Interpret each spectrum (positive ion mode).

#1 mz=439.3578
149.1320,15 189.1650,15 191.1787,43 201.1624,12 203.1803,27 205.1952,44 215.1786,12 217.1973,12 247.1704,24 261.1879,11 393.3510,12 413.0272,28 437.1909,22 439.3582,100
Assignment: Composition C30H47O2+; not identified further. Elutes at 6.5 min.
Structure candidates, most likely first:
- Oleanolic acid, CC1(C)CCC2(C(=O)O)CCC3(C)C(=CCC4C5(C)CCC(O)C(C)(C)C5CCC43C)C2C1 as [M+H-H2O]+ (0.10)
- CC1(C)CCC2(C(=O)O)CCC3(C)C(=CCC4C5(C)CC=CC(C)(C)C5CCC43C)C2C1 as [M+H]+ (0.07)
- Ursolic acid, CC1CCC2(C(=O)O)CCC3(C)C(=CCC4C5(C)CCC(O)C(C)(C)C5CCC43C)C2C1C as [M+H-H2O]+ (0.06)
- Ursolic acid (Malol), CC1CC(C(=O)O)C2CCC3(C)C(=CCC4C5(C)CCC(O)C(C)(C)C5CCC43C)C2C1C as [M+H-H2O]+ (0.04)
- Dulcioic acid, CC1C(C(=O)O)CCC2(C)CCC3(C)C(=CCC4C5(C)CCC(O)C(C)(C)C5CCC43C)C12 as [M+H-H2O]+ (0.03)
- something else (0.70)
Assigned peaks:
- 149.1320 C11H17+
- 189.1650 C14H21+
- 191.1787 C14H23+
- 201.1624 C15H21+
- 203.1803 C15H23+
- 205.1952 C15H25+
- 215.1786 C16H23+
- 247.1704 C16H23O2+
- 393.3510 C29H45+
- 439.3582 precursor

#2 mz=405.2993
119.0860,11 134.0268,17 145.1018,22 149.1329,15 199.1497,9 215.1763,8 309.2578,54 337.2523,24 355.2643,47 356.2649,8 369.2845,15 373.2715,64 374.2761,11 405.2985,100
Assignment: Level 3: C25H40O4 | [M+H]+ | methyl (3alpha)-3-hydroxy-12-oxocholan-24-oate or isomer | COC(=O)CCC(C)C1CCC2C3CCC4CC(O)CCC4(C)C3CC(=O)C12C. (Lipids and lipid-like molecules > Steroids and steroid derivatives). Elutes at 7.3 min.
Assigned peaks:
- 119.0860 C9H11+
- 145.1018 C11H13+
- 149.1329 C11H17+
- 199.1497 C15H19+
- 309.2578 C23H33+
- 337.2523 C24H33O+
- 355.2643 C24H35O2+
- 373.2715 C24H37O3+
- 405.2985 precursor

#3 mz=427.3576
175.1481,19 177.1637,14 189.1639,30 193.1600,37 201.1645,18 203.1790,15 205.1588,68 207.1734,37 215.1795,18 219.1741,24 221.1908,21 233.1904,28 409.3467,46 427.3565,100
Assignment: Composition C29H47O2+; not identified further. Class: Prenol lipids. Elutes at 7.3 min.
Assigned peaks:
- 175.1481 C13H19+
- 177.1637 C13H21+
- 189.1639 C14H21+
- 193.1600 C13H21O+
- 201.1645 C15H21+
- 203.1790 C15H23+
- 205.1588 C14H21O+
- 207.1734 C14H23O+
- 215.1795 C16H23+
- 219.1741 C15H23O+
- 221.1908 C15H25O+
- 233.1904 C16H25O+
- 409.3467 C29H45O+
- 427.3565 precursor

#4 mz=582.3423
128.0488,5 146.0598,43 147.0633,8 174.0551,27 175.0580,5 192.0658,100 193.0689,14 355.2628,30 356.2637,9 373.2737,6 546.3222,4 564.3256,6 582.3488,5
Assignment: Unassigned. Elutes at 6.6 min.

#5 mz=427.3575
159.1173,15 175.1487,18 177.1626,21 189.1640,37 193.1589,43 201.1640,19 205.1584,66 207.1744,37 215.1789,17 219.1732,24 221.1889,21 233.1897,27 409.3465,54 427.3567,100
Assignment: Composition C29H47O2+; not identified further. Class: Prenol lipids. Elutes at 7.3 min.
Assigned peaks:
- 159.1173 C12H15+
- 175.1487 C13H19+
- 177.1626 C13H21+
- 189.1640 C14H21+
- 193.1589 C13H21O+
- 201.1640 C15H21+
- 205.1584 C14H21O+
- 207.1744 C14H23O+
- 215.1789 C16H23+
- 219.1732 C15H23O+
- 221.1889 C15H25O+
- 233.1897 C16H25O+
- 409.3465 C29H45O+
- 427.3567 precursor

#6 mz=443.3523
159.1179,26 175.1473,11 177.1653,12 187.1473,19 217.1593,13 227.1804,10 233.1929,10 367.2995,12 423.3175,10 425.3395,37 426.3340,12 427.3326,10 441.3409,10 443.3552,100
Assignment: Composition C29H47O3+; not identified further. Elutes at 7.3 min.
Assigned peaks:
- 159.1179 C12H15+
- 175.1473 C13H19+
- 177.1653 C13H21+
- 187.1473 C14H19+
- 217.1593 C15H21O+
- 227.1804 C17H23+
- 367.2995 C26H39O+
- 425.3395 C29H45O2+
- 443.3552 precursor

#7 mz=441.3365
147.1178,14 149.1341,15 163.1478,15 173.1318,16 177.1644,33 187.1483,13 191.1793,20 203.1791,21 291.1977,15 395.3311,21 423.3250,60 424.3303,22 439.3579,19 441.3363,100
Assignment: Composition C29H45O3+; not identified further. Elutes at 6.7 min.
Assigned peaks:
- 147.1178 C11H15+
- 163.1478 C12H19+
- 173.1318 C13H17+
- 177.1644 C13H21+
- 187.1483 C14H19+
- 191.1793 C14H23+
- 203.1791 C15H23+
- 291.1977 C18H27O3+
- 395.3311 C28H43O+
- 423.3250 C29H43O2+
- 441.3363 precursor

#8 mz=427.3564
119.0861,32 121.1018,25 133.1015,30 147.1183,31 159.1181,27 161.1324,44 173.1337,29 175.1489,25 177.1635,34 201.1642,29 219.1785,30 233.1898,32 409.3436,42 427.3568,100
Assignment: Ion C29H47O2+, likely [M+H]+ of C29H46O2; structure open. Elutes at 6.8 min.
Assigned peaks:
- 119.0861 C9H11+
- 121.1018 C9H13+
- 133.1015 C10H13+
- 147.1183 C11H15+
- 159.1181 C12H15+
- 161.1324 C12H17+
- 173.1337 C13H17+
- 175.1489 C13H19+
- 177.1635 C13H21+
- 201.1642 C15H21+
- 233.1898 C16H25O+
- 409.3436 C29H45O+
- 427.3568 precursor

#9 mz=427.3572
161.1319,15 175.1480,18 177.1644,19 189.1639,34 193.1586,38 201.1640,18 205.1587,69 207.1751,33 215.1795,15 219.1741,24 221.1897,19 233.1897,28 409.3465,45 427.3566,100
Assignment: Composition C29H47O2+; not identified further. Class: Prenol lipids. Elutes at 7.3 min.
Assigned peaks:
- 161.1319 C12H17+
- 175.1480 C13H19+
- 177.1644 C13H21+
- 189.1639 C14H21+
- 193.1586 C13H21O+
- 201.1640 C15H21+
- 205.1587 C14H21O+
- 207.1751 C14H23O+
- 215.1795 C16H23+
- 219.1741 C15H23O+
- 221.1897 C15H25O+
- 233.1897 C16H25O+
- 409.3465 C29H45O+
- 427.3566 precursor

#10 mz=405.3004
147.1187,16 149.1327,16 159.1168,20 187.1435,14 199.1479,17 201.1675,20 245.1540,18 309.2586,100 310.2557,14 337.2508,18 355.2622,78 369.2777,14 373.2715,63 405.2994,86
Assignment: C25H40O4, [M+H]+: methyl (3alpha)-3-hydroxy-12-oxocholan-24-oate or an isomer (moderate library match). COC(=O)CCC(C)C1CCC2C3CCC4CC(O)CCC4(C)C3CC(=O)C12C. Compound class: Lipids and lipid-like molecules / Steroids and steroid derivatives. Elutes at 7.3 min.
Assigned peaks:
- 149.1327 C11H17+
- 159.1168 C12H15+
- 199.1479 C15H19+
- 245.1540 C16H21O2+
- 309.2586 C23H33+
- 337.2508 C24H33O+
- 355.2622 C24H35O2+
- 369.2777 C25H37O2+
- 373.2715 C24H37O3+
- 405.2994 precursor

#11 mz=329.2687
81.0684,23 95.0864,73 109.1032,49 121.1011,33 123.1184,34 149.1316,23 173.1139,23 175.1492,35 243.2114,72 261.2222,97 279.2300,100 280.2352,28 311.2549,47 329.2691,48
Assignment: Composition C19H37O4+; not identified further. Elutes at 7.0 min.
Assigned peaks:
- 95.0864 C7H11+
- 121.1011 C9H13+
- 149.1316 C11H17+
- 175.1492 C13H19+
- 243.2114 C18H27+
- 261.2222 C18H29O+
- 279.2300 C18H31O2+
- 329.2691 precursor

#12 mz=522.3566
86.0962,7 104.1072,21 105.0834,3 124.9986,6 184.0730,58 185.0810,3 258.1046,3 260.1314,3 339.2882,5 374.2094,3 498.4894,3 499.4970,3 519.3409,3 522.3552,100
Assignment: lysophosphatidylcholine; LPC 18:1; C26H52NO7P; [M+H]+. Elutes at 7.5 min.
Assigned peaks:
- 86.0962 C5H12N+
- 104.1072 C5H14NO+
- 124.9986 C2H6O4P+
- 184.0730 C5H15NO4P+
- 185.0810 C9H13O4+
- 339.2882 C21H39O3+
- 522.3552 precursor

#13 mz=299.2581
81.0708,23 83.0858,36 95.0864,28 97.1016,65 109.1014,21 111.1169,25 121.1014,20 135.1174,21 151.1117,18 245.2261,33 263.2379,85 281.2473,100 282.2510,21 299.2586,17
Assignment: Composition C18H35O3+; not identified further. Elutes at 7.4 min.
Assigned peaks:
- 81.0708 C6H9+
- 83.0858 C6H11+
- 95.0864 C7H11+
- 97.1016 C7H13+
- 109.1014 C8H13+
- 111.1169 C8H15+
- 121.1014 C9H13+
- 135.1174 C10H15+
- 151.1117 C10H15O+
- 245.2261 C18H29+
- 263.2379 C18H31O+
- 281.2473 C18H33O2+
- 299.2586 precursor

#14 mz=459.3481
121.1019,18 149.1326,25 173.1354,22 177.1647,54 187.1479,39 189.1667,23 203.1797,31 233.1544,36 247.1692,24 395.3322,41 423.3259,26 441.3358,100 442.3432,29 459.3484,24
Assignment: Ion C29H47O4+, likely [M+H]+ of C29H46O4; structure open. Class: Prenol lipids. Elutes at 6.7 min.
Assigned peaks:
- 121.1019 C9H13+
- 149.1326 C11H17+
- 177.1647 C13H21+
- 187.1479 C14H19+
- 203.1797 C15H23+
- 233.1544 C15H21O2+
- 247.1692 C16H23O2+
- 395.3322 C28H43O+
- 423.3259 C29H43O2+
- 441.3358 C29H45O3+
- 459.3484 precursor

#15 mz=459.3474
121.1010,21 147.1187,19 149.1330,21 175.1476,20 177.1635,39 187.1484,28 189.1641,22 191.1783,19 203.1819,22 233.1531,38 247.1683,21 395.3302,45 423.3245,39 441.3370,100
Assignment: Ion C29H47O4+, likely [M+H]+ of C29H46O4; structure open. Class: Prenol lipids. Elutes at 6.7 min.
Assigned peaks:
- 121.1010 C9H13+
- 149.1330 C11H17+
- 175.1476 C13H19+
- 177.1635 C13H21+
- 187.1484 C14H19+
- 189.1641 C14H21+
- 191.1783 C14H23+
- 233.1531 C15H21O2+
- 247.1683 C16H23O2+
- 395.3302 C28H43O+
- 423.3245 C29H43O2+
- 441.3370 C29H45O3+

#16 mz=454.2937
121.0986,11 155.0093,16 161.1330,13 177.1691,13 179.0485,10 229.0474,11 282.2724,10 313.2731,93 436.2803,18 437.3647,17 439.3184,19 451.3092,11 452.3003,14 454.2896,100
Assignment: [M+H]+ of LPE 16:0, C21H44NO7P (rule-based lipid annotation). Branching and the place of the chain on the backbone are not determined. Elutes at 7.2 min.
Assigned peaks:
- 155.0093 C3H8O5P+
- 161.1330 C12H17+
- 229.0474 C6H14O7P+
- 313.2731 C19H37O3+
- 436.2803 C21H43NO6P+
- 454.2896 precursor

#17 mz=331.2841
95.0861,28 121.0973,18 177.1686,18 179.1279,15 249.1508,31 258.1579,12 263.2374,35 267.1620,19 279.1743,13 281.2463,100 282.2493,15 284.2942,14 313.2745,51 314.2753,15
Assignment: Composition C19H39O4+; not identified further. Elutes at 6.8 min.
Assigned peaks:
- 95.0861 C7H11+
- 179.1279 C8H19O4+
- 263.2374 C18H31O+
- 281.2463 C18H33O2+
- 313.2745 C19H37O3+

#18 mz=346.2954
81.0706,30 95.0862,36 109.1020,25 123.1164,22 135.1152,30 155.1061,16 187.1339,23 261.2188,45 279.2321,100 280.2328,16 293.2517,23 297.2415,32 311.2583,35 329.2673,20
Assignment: Ion C19H40NO4+, likely [M+NH4]+ of C19H36O4; structure open. Elutes at 7.1 min.
Assigned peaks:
- 81.0706 C6H9+
- 95.0862 C7H11+
- 109.1020 C8H13+
- 123.1164 C9H15+
- 155.1061 C9H15O2+
- 187.1339 C10H19O3+
- 279.2321 C18H31O2+
- 297.2415 C18H33O3+
- 311.2583 C19H35O3+
- 329.2673 C19H37O4+

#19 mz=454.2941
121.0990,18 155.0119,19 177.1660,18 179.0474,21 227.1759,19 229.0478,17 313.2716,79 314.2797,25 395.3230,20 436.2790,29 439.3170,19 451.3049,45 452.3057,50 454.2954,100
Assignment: Level 3: LPE 16:0 | C21H44NO7P | [M+H]+. Branching and the place of the chain on the backbone are not determined. Elutes at 7.2 min.
Assigned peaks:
- 179.0474 C6H12O4P+
- 229.0478 C6H14O7P+
- 313.2716 C19H37O3+
- 436.2790 C21H43NO6P+
- 454.2954 precursor

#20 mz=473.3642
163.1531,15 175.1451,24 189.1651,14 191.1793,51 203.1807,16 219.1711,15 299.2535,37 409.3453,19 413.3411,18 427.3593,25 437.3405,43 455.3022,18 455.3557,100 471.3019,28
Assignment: Composition C30H49O4+; not identified further. Elutes at 7.1 min.
Structure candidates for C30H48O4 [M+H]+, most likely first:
- Echinocystic acid, CC1(C)CCC2(C(=O)O)C(O)CC3(C)C(=CCC4C5(C)CCC(O)C(C)(C)C5CCC43C)C2C1 (0.07)
- Triptotriterpenic acid A, CC1(C(=O)O)CC(O)C2(C)CCC3(C)C(=CCC4C5(C)CCC(O)C(C)(C)C5CCC43C)C2C1 (0.05)
- CC1(C(=O)O)CCC2(C)CCC3(C)C(=CC(O)C4C5(C)CCC(O)C(C)(C)C5CCC43C)C2C1 (0.04)
- something else (0.84)
Assigned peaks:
- 189.1651 C14H21+
- 191.1793 C14H23+
- 203.1807 C15H23+
- 409.3453 C29H45O+
- 413.3411 C28H45O2+
- 427.3593 C29H47O2+
- 437.3405 C30H45O2+
- 455.3557 C30H47O3+

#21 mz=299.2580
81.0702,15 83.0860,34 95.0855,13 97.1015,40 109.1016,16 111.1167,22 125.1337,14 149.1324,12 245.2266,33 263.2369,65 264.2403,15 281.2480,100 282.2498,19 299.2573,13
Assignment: Composition C18H35O3+; not identified further. Elutes at 7.4 min.
Assigned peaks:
- 81.0702 C6H9+
- 83.0860 C6H11+
- 95.0855 C7H11+
- 97.1015 C7H13+
- 109.1016 C8H13+
- 111.1167 C8H15+
- 125.1337 C9H17+
- 149.1324 C11H17+
- 245.2266 C18H29+
- 263.2369 C18H31O+
- 281.2480 C18H33O2+
- 299.2573 precursor

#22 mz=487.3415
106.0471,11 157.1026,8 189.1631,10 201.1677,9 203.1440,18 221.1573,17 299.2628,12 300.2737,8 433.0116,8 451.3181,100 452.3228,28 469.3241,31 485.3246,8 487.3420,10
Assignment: Composition C30H47O5+; not identified further. Elutes at 6.7 min.
Assigned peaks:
- 157.1026 C12H13+
- 189.1631 C14H21+
- 203.1440 C14H19O+
- 451.3181 C30H43O3+
- 487.3420 precursor

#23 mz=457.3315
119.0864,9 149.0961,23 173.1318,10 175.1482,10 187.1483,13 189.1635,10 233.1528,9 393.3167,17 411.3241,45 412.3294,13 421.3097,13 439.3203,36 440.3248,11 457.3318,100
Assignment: Composition C29H45O4+; not identified further. Elutes at 6.9 min.
Assigned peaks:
- 119.0864 C9H11+
- 149.0961 C10H13O+
- 173.1318 C13H17+
- 175.1482 C13H19+
- 187.1483 C14H19+
- 189.1635 C14H21+
- 233.1528 C15H21O2+
- 393.3167 C28H41O+
- 411.3241 C28H43O2+
- 421.3097 C29H41O2+
- 439.3203 C29H43O3+
- 457.3318 precursor

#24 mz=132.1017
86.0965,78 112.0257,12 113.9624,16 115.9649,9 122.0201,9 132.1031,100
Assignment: Ion C6H14NO2+, likely [M+H]+ of C6H13NO2; structure open. Class: Carboxylic acids and derivatives. Elutes at 7.5 min.
Structure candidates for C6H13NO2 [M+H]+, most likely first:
- Isoleucine, CCC(C)C(N)C(=O)O (0.23)
- Leucine, CC(C)CC(N)C(=O)O (0.04)
- something else (0.73)
Assigned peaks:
- 86.0965 C5H12N+
- 132.1031 precursor

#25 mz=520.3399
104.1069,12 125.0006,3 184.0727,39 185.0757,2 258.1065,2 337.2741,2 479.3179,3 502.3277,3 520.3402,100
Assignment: [M+H]+ of LPC 18:2, C26H50NO7P (rule-based lipid annotation). The chain is known only by its carbons and double bonds. Elutes at 7.0 min.
Assigned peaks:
- 104.1069 C5H14NO+
- 125.0006 C2H6O4P+
- 184.0727 C5H15NO4P+
- 337.2741 C21H37O3+
- 502.3277 C26H49NO6P+
- 520.3402 precursor

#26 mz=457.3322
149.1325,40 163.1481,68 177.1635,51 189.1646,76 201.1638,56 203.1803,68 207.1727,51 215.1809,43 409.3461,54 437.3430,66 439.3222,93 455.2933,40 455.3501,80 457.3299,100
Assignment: Composition C29H45O4+; not identified further. Elutes at 7.3 min.
Assigned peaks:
- 149.1325 C11H17+
- 163.1481 C12H19+
- 177.1635 C13H21+
- 189.1646 C14H21+
- 201.1638 C15H21+
- 203.1803 C15H23+
- 215.1809 C16H23+
- 439.3222 C29H43O3+
- 457.3299 precursor

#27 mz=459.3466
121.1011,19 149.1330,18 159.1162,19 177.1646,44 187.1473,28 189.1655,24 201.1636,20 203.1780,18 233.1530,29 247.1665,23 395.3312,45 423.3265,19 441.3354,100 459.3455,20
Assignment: Ion C29H47O4+, likely [M+H]+ of C29H46O4; structure open. Class: Prenol lipids. Elutes at 6.8 min.
Assigned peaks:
- 121.1011 C9H13+
- 149.1330 C11H17+
- 159.1162 C12H15+
- 177.1646 C13H21+
- 187.1473 C14H19+
- 189.1655 C14H21+
- 201.1636 C15H21+
- 203.1780 C15H23+
- 233.1530 C15H21O2+
- 395.3312 C28H43O+
- 423.3265 C29H43O2+
- 441.3354 C29H45O3+
- 459.3455 precursor

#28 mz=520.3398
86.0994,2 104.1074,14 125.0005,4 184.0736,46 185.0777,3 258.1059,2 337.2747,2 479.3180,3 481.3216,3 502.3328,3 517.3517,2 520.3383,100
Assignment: Fragments are those of a lysophosphatidylcholine. Mass fits LPC 18:2, C26H50NO7P, as [M+H]+. Elutes at 7.0 min.
Assigned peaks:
- 104.1074 C5H14NO+
- 125.0005 C2H6O4P+
- 184.0736 C5H15NO4P+
- 337.2747 C21H37O3+
- 502.3328 C26H49NO6P+
- 520.3383 precursor

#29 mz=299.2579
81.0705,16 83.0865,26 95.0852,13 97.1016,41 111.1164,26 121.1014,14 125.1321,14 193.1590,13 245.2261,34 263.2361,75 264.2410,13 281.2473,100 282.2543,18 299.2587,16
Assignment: Composition C18H35O3+; not identified further. Elutes at 7.4 min.
Assigned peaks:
- 81.0705 C6H9+
- 83.0865 C6H11+
- 95.0852 C7H11+
- 97.1016 C7H13+
- 111.1164 C8H15+
- 121.1014 C9H13+
- 125.1321 C9H17+
- 245.2261 C18H29+
- 263.2361 C18H31O+
- 281.2473 C18H33O2+
- 299.2587 precursor

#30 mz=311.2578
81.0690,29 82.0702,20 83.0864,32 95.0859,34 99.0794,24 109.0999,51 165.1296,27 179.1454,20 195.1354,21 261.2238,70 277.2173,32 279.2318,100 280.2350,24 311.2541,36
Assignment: Composition C19H35O3+; not identified further. Elutes at 7.1 min.
Assigned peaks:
- 81.0690 C6H9+
- 83.0864 C6H11+
- 95.0859 C7H11+
- 99.0794 C6H11O+
- 277.2173 C18H29O2+
- 279.2318 C18H31O2+

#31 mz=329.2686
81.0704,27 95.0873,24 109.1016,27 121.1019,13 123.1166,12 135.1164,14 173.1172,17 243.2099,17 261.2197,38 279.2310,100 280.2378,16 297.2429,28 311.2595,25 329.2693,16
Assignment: Composition C19H37O4+; not identified further. Elutes at 7.1 min.
Assigned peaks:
- 81.0704 C6H9+
- 109.1016 C8H13+
- 121.1019 C9H13+
- 123.1166 C9H15+
- 135.1164 C10H15+
- 173.1172 C9H17O3+
- 243.2099 C18H27+
- 261.2197 C18H29O+
- 279.2310 C18H31O2+
- 297.2429 C18H33O3+
- 311.2595 C19H35O3+
- 329.2693 precursor

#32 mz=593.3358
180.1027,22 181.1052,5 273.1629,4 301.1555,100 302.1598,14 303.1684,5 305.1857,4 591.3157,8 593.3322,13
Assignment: Ion C33H45N4O6+, likely [M+H]+ of C33H44N4O6; structure open. Class: Tetrapyrroles and derivatives. Elutes at 7.5 min.
Structure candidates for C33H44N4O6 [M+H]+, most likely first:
- Urobilinogen, CCC1=C(C)C(Cc2[nH]c(Cc3[nH]c(CC4NC(=O)C(C)=C4CC)c(C)c3CCC(=O)O)c(CCC(=O)O)c2C)NC1=O (0.45)
- something else (0.55)
Assigned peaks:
- 180.1027 C10H14NO2+
- 273.1629 C21H21+
- 301.1555 C17H21N2O3+
- 305.1857 C17H25N2O3+
- 593.3322 precursor

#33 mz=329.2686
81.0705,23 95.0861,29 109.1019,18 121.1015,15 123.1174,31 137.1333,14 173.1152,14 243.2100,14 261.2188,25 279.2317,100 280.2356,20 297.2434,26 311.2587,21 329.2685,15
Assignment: Composition C19H37O4+; not identified further. Elutes at 7.1 min.
Assigned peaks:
- 81.0705 C6H9+
- 95.0861 C7H11+
- 109.1019 C8H13+
- 121.1015 C9H13+
- 123.1174 C9H15+
- 137.1333 C10H17+
- 243.2100 C18H27+
- 279.2317 C18H31O2+
- 297.2434 C18H33O3+
- 311.2587 C19H35O3+
- 329.2685 precursor

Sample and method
Source: Mus musculus
Mass spectrometer: Bruker impact HD (Q-TOF)
Preparation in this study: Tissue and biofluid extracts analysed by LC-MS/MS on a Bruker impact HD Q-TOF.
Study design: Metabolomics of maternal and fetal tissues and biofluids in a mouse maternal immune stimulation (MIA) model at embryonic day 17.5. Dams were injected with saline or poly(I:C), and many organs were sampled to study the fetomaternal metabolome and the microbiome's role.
Sample metadata: treatment: poly(I:C) (maternal immune stimulation); time: embryonic day 17.5
Data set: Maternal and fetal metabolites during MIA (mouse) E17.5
Keywords: Microbiome, pregnancy, fetomaternal
Repository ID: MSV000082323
